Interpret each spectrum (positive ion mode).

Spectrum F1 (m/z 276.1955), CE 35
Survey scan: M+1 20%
57.071 10 C4H9+
136.001 7
161.096 12 C11H13O+
163.111 3
177.127 9 C12H17O+
178.123 2
203.107 4
217.158 6 C15H21O+
220.133 6 C13H18NO2+
229.924 5
233.190 14 C16H25O+
234.185 100 C15H24NO+
259.169 4 C17H23O2+
276.195 34 C17H26NO2+ precursor
ID: Composition C17H26NO2+; not identified further. Observed at 10.6 min.
Possible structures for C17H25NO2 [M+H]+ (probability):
  CC(C)(C)c1cc(C2CC(=O)N2)cc(C(C)(C)C)c1O (in silico): 0.10
  3-(3,5-ditert-butyl-2-hydroxyphenyl)prop-2-enamide, CC(C)(C)c1cc(C=CC(N)=O)c(O)c(C(C)(C)C)c1: 0.03
  none of these: 0.87

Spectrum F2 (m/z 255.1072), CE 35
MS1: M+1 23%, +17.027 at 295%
61.029 39 C2H5O2+
73.029 38 C3H5O2+
76.929 50
85.029 87 C4H5O2+
91.039 100 C3H7O3+
93.055 89 C3H9O3+
97.029 37 C5H5O2+
141.001 37
145.050 42 C6H9O4+
158.027 45
214.090 47
226.879 75
244.890 91
249.896 55
ID: C9H19O8+; most likely C9H18O8 as [M+H]+. No structure assigned. Class: Glycerolipids. Observed at 10.5 min.
Possible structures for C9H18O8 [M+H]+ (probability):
  OCC(O)COC1OC(CO)C(O)C(O)C1O: 0.45
  2-(alpha-galactosyl)glycerol, OCC(CO)OC1OC(CO)C(O)C(O)C1O: 0.29
  OCC(CO)OC1(O)COC(CO)C(O)C1O: 0.05
  none of these: 0.21

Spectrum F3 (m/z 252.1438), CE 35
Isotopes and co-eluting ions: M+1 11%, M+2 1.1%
60.082 3
73.029 3
86.097 3
104.107 100 C5H14NO+
132.102 17 C6H14NO2+
252.144 90 C10H22NO6+ precursor
ID: Ion formula probably C10H22NO6+. Observed at 11.0 min.

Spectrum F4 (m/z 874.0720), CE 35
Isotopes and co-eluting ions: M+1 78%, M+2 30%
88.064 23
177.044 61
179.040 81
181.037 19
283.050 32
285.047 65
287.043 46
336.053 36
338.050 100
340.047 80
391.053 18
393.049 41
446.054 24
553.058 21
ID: No annotation. Observed at 10.8 min.

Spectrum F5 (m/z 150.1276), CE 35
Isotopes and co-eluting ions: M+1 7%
79.022 1
121.089 1 C8H11N+•
135.104 2 C9H13N+•
150.128 100 C10H16N+ precursor
ID: Composition C10H16N+; not identified further. Observed at 10.6 min.

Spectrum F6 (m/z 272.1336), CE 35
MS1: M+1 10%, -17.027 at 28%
57.034 15 C3H5O+
61.029 29 C2H5O2+
73.029 10 C3H5O2+
75.045 31 C3H7O2+
79.880 6
85.029 60 C4H5O2+
91.039 80 C3H7O3+
93.055 100 C3H9O3+
97.029 25 C5H5O2+
127.039 21 C6H7O3+
145.050 46 C6H9O4+
163.060 58 C6H11O5+
221.228 23
255.107 17
ID: Composition C9H22NO8+; not identified further. Class: Glycerolipids. Observed at 10.8 min.

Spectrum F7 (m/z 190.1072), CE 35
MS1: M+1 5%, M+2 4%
58.066 3 C3H8N+
59.074 3
60.082 38 C3H10N+
85.029 25 C4H5O2+
87.045 2 C4H7O2+
98.060 8 C5H8NO+
103.039 1
104.071 2 C4H10NO2+
116.071 21 C5H10NO2+
131.034 12 C5H7O4+
149.023 2
154.086 1
172.097 1
190.107 100 C8H16NO4+ precursor
ID: Composition C8H16NO4+; not identified further. Observed at 10.9 min.

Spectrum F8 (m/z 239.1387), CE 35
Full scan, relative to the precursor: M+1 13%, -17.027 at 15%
56.050 10 C3H6N+
136.001 11
137.998 18
148.112 9 C10H14N+
164.107 9 C10H14NO+
165.139 18 C10H17N2+
166.122 9 C10H16NO+
176.107 13 C11H14NO+
192.989 9
193.134 100 C11H17N2O+
212.128 16 C11H18NO3+
221.129 20 C12H17N2O2+
233.918 8
239.139 98 C12H19N2O3+ precursor
ID: Composition C12H19N2O3+; not identified further. Observed at 10.9 min.

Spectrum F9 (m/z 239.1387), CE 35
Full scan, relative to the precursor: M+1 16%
56.050 13 C3H6N+
110.060 4 C6H8NO+
136.001 8
137.998 12
148.112 7 C10H14N+
149.096 4 C10H13O+
164.107 5 C10H14NO+
165.139 16 C10H17N2+
166.123 4 C10H16NO+
176.107 6 C11H14NO+
193.134 85 C11H17N2O+
212.128 11 C11H18NO3+
221.128 15 C12H17N2O2+
239.139 100 C12H19N2O3+ precursor
ID: Composition C12H19N2O3+; not identified further. Class: Carboxylic acids and derivatives. Observed at 10.7 min.
Possible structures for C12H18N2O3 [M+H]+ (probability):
  O=C(O)C1C2CNCC(C2)C2CCCC(=O)N21: 0.04
  2-amino-6-(2-formyl-5-methylpyrrol-1-yl)hexanoic acid, Cc1ccc(C=O)n1CCCCC(N)C(=O)O (in silico): 0.04
  O=C(O)C1CC2(CN1)CC1(CCCC1)NC2=O: 0.03
  none of these: 0.89

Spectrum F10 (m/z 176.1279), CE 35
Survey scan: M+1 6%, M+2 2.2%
55.055 2 C4H7+
57.034 2 C3H5O+
58.066 1 C3H8N+
60.082 14 C3H10N+
71.050 1 C4H7O+
75.045 1 C3H7O2+
87.045 2 C4H7O2+
89.024 1 C3H5O3+
99.044 3 C5H7O2+
112.076 1 C6H10NO+
116.071 1 C5H10NO2+
116.107 6 C6H14NO+
117.055 15 C5H9O3+
176.128 100 C8H18NO3+ precursor
ID: Composition C8H18NO3+; not identified further. Observed at 10.8 min.
Possible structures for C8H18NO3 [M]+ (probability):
  (4-carboxy-3-hydroxybutyl)-trimethylazanium, C[N+](C)(C)CCC(O)CC(=O)O: 0.30
  none of these: 0.70

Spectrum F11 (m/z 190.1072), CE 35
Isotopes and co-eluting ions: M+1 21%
66.002 3
70.066 3
75.972 3
98.060 33 C5H8NO+
104.071 4
112.052 2
116.071 100 C5H10NO2+
126.092 3
138.031 3
149.023 9
154.087 3
157.080 3
172.097 5 C8H14NO3+
190.107 53 C8H16NO4+ precursor
ID: Composition C8H16NO4+; not identified further. Class: Carboxylic acids and derivatives. Observed at 10.4 min.

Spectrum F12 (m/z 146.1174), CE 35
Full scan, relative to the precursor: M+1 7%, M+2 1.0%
60.082 40 C3H10N+
87.045 86 C4H7O2+
146.118 100 C7H16NO2+ precursor
ID: Composition C7H16NO2+; not identified further. Observed at 10.5 min.
Possible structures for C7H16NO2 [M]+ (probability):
  Deoxycarnitine, C[N+](C)(C)CCCC(=O)O: 0.41
  Acetylcholine, CC(=O)OCC[N+](C)(C)C: 0.32
  none of these: 0.27

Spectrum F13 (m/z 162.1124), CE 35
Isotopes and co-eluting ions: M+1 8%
58.066 2 C3H8N+
60.082 19 C3H10N+
73.029 5 C3H5O2+
98.061 1 C5H8NO+
99.064 3
100.113 1 C6H14N+
103.039 2 C4H7O3+
116.071 7 C5H10NO2+
131.053 1
132.102 2 C6H14NO2+
144.066 1
144.102 1
145.069 5
162.112 100 C7H16NO3+ precursor
ID: Composition C7H16NO3+; not identified further. Observed at 10.6 min.

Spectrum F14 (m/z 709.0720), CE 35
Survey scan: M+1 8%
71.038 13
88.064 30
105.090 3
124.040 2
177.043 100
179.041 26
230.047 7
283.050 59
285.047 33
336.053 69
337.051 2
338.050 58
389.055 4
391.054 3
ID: Unknown. Observed at 10.7 min.

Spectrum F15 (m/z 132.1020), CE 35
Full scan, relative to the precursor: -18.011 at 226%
55.085 5
60.081 7 C3H10N+
73.029 24 C3H5O2+
103.976 5
132.102 100 C6H14NO2+ precursor
ID: Composition C6H14NO2+; not identified further. Observed at 11.0 min.

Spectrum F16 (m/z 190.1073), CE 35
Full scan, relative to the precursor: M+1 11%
58.066 4 C3H8N+
59.074 3
60.082 38 C3H10N+
71.050 2 C4H7O+
85.029 33 C4H5O2+
87.044 3 C4H7O2+
98.061 11 C5H8NO+
116.071 29 C5H10NO2+
130.086 1
131.034 15 C5H7O4+
144.102 1
149.024 2
172.097 2 C8H14NO3+
190.107 100 C8H16NO4+ precursor
ID: Composition C8H16NO4+; not identified further. Observed at 10.7 min.

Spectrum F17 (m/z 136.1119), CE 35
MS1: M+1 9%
67.055 1 C5H7+
121.089 2 C8H11N+•
136.112 100 C9H14N+ precursor
ID: Composition C9H14N+; not identified further. Observed at 10.7 min.

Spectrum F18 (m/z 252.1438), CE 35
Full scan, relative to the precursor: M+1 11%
60.082 3
73.029 2
86.097 2
104.107 100 C5H14NO+
132.102 17 C6H14NO2+
252.144 90 C10H22NO6+ precursor
ID: Ion formula probably C10H22NO6+. Observed at 10.8 min.

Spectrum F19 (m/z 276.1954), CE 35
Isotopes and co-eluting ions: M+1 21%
57.071 14 C4H9+
117.990 3
136.001 5
161.096 9 C11H13O+
163.112 3
177.127 9 C12H17O+
203.106 4
217.159 6 C15H21O+
220.133 5 C13H18NO2+
229.923 3
233.190 15 C16H25O+
234.185 100 C15H24NO+
259.169 4
276.196 36 C17H26NO2+ precursor
ID: Composition C17H26NO2+; not identified further. Observed at 10.8 min.
Possible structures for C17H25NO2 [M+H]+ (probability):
  CC(C)(C)c1cc(C2CC(=O)N2)cc(C(C)(C)C)c1O (in silico): 0.10
  3-(3,5-ditert-butyl-2-hydroxyphenyl)prop-2-enamide, CC(C)(C)c1cc(C=CC(N)=O)c(O)c(C(C)(C)C)c1: 0.03
  none of these: 0.87

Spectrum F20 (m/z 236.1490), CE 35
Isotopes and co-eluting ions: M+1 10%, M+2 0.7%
55.019 1 C3H3O+
57.034 2 C3H5O+
58.066 4 C3H8N+
60.082 2 C3H10N+
73.029 1 C3H5O2+
75.045 2 C3H7O2+
85.029 1 C4H5O2+
87.045 2 C4H7O2+
100.113 7 C6H14N+
103.039 1 C4H7O3+
129.055 1 C6H9O3+
144.102 6 C7H14NO2+
219.206 1
236.149 100 C10H22NO5+ precursor
ID: Composition C10H22NO5+; not identified further. Observed at 10.7 min.
Possible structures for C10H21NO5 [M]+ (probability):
  C[N+](C)(C)C(CCOCC(O)CO)C(=O)[O-]: 0.30
  none of these: 0.70

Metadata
Acquired on: Q Exactive
Method: HILIC positive mode DDA
Run type: pooled QC
Sample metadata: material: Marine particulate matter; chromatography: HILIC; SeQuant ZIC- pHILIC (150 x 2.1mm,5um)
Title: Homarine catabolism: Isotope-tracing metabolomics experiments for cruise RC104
